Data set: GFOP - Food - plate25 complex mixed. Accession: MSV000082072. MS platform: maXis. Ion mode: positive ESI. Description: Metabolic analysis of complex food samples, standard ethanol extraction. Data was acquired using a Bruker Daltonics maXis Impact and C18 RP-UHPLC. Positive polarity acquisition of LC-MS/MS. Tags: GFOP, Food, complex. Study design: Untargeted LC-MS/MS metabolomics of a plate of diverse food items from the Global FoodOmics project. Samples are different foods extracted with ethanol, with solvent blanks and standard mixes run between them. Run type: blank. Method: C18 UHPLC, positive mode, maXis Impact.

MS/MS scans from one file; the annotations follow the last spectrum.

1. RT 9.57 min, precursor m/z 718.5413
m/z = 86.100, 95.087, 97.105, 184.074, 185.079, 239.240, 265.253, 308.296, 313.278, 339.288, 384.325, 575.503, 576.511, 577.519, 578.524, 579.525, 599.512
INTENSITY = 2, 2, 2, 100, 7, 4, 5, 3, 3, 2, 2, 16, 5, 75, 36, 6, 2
ann = -, -, -, -, -, -, C18H33O+, -, -, -, -, C37H67O4+, C33H71NO4P+, C37H69O4+, -, -, -
2. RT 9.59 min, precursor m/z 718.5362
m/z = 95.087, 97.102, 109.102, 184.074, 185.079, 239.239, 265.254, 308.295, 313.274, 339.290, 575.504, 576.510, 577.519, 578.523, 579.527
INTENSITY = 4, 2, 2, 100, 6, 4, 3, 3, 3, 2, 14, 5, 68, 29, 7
ann = -, -, -, -, -, -, -, -, -, -, C37H67O4+, -, C37H69O4+, -, -
3. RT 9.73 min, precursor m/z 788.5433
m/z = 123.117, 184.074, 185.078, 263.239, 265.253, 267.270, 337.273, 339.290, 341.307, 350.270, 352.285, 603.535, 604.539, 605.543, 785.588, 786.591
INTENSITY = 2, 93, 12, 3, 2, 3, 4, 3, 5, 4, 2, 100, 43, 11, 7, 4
ann = -, -, -, -, -, -, -, -, -, C21H36NO3+, -, C39H71O4+, -, -, -, -
4. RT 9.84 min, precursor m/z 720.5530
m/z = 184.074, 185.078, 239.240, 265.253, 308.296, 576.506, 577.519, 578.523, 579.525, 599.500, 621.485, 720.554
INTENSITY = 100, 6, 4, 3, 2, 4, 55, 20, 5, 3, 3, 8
ann = -, -, -, -, -, -, C37H69O4+, -, -, -, -, precursor
5. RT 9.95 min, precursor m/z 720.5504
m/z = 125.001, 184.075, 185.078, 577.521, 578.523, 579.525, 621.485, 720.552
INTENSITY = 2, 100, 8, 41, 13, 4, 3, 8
ann = -, -, -, C37H69O4+, -, -, -, precursor
6. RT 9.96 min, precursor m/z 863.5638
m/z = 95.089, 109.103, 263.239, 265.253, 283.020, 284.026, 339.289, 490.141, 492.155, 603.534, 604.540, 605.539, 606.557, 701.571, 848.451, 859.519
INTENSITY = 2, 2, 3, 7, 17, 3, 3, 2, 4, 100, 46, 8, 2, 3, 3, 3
ann = -, -, -, C18H33O+, C8H12O9P+, -, -, -, -, C39H71O4+, C39H72O4+•, -, -, -, -, -
7. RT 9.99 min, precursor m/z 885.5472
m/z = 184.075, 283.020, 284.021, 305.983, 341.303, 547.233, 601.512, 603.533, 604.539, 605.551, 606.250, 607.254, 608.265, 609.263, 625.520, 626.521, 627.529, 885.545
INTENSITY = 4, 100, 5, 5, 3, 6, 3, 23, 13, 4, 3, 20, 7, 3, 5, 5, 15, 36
ann = -, -, -, -, -, -, -, -, -, -, -, -, -, -, C41H69O4+, -, -, precursor
8. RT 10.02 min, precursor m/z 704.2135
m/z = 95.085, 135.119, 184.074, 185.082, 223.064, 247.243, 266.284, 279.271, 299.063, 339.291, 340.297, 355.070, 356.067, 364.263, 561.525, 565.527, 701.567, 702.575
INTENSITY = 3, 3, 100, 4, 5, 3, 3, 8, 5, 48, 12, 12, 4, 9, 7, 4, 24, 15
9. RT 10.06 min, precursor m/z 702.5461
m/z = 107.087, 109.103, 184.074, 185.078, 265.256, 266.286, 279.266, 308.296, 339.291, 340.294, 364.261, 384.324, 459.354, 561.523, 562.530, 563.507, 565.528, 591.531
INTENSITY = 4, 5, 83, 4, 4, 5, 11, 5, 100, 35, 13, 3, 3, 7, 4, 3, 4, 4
ann = -, -, -, -, -, -, C19H35O+, C20H38NO+, C24H37N+•, -, -, -, -, C37H69O3+, C33H73NO3P+, -, -, C38H71O4+
10. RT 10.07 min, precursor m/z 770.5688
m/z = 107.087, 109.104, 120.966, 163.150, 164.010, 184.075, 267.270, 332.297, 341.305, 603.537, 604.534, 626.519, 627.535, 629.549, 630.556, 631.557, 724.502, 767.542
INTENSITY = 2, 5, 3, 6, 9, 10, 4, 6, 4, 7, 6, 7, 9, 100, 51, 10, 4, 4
ann = -, -, -, -, C4H7NO4P+, -, -, -, -, -, -, -, C41H71O4+, C41H73O4+, C37H77NO4P+, -, -, -
11. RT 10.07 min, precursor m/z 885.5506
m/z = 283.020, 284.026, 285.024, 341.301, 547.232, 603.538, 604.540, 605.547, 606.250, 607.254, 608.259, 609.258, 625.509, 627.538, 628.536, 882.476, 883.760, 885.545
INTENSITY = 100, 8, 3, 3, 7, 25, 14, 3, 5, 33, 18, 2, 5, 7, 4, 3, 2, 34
ann = -, -, -, -, -, C39H71O4+, -, -, -, -, -, -, -, -, -, -, -, precursor
12. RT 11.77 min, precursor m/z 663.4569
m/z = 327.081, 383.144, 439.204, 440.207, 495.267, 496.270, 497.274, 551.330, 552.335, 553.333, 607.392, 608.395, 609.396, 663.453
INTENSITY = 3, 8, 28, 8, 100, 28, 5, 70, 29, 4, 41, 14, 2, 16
ann = -, -, C26H32O4P+, -, C30H40O4P+, -, -, C34H48O4P+, -, -, C38H56O4P+, -, -, precursor
13. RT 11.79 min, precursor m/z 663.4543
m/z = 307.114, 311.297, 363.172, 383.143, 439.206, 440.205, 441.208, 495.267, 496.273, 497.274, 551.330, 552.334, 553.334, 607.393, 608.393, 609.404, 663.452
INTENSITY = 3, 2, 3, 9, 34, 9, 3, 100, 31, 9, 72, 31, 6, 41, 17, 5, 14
ann = -, -, -, -, -, -, -, C30H40O4P+, -, -, C34H48O4P+, -, -, C38H56O4P+, -, C38H58O4P+, precursor
14. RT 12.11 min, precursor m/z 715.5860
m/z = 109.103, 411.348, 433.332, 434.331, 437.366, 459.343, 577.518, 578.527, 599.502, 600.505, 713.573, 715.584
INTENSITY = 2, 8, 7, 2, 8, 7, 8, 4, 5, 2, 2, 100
ann = -, C25H47O4+, C27H45O4+, -, -, C27H48NaO4+, -, -, C37H68NaO4+, -, -, precursor
15. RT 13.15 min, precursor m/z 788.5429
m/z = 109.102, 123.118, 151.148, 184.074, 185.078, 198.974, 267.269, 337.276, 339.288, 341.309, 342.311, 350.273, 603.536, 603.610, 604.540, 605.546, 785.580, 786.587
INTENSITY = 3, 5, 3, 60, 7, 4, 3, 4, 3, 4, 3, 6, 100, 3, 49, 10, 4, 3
ann = -, -, -, -, -, -, -, -, -, -, -, -, C39H71O4+, -, -, -, -, -

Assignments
1 (718.5413): The ion is C39H77NO8P+. Class: Glycerophospholipids.
2 (718.5362): The ion is C39H77NO8P+. Class: Glycerophospholipids.
3 (788.5433): Lipid: PS 36:2 (C42H78NO10P, [M+H]+).
4 (720.5530): PC 31:0, C39H78NO8P, [M+H]+; phosphatidylcholine by its class-specific fragments.
5 (720.5504): Level 3: PC 31:0 | C39H78NO8P | [M+H]+.
6 (863.5638): Likely formula C45H83O13P ([M+H]+, ion C45H84O13P+).
7 (885.5472): Likely formula C45H83O13P ([M+Na]+, ion C45H83NaO13P+). Class: Glycerophospholipids.
8 (704.2135): Unassigned.
9 (702.5461): The ion is C39H77NO7P+. Class: Glycerophospholipids.
10 (770.5688): The ion is C43H81NO8P+. Class: Glycerophospholipids.
11 (885.5506): Likely formula C45H83O13P ([M+Na]+, ion C45H83NaO13P+). Class: Glycerophospholipids.
12 (663.4569): C42H63O4P, seen as [M+H]+. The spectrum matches Tris(2,4-di-tert-butylphenyl)phosphate, CC(C)(C)c1ccc(OP(=O)(Oc2ccc(C(C)(C)C)cc2C(C)(C)C)Oc2ccc(C(C)(C)C)cc2C(C)(C)C)c(C(C)(C)C)c1 (MSI level 2).
13 (663.4543): [M+H]+, C42H63O4P, CC(C)(C)c1ccc(OP(=O)(Oc2ccc(C(C)(C)C)cc2C(C)(C)C)Oc2ccc(C(C)(C)C)cc2C(C)(C)C)c(C(C)(C)C)c1, Tris(2,4-di-tert-butylphenyl)phosphate [level 2]
14 (715.5860): Likely formula C43H80O6 ([M+Na]+, ion C43H80NaO6+). Class: Glycerolipids.
15 (788.5429): [M+H]+ of PS 36:2, C42H78NO10P (rule-based lipid annotation).
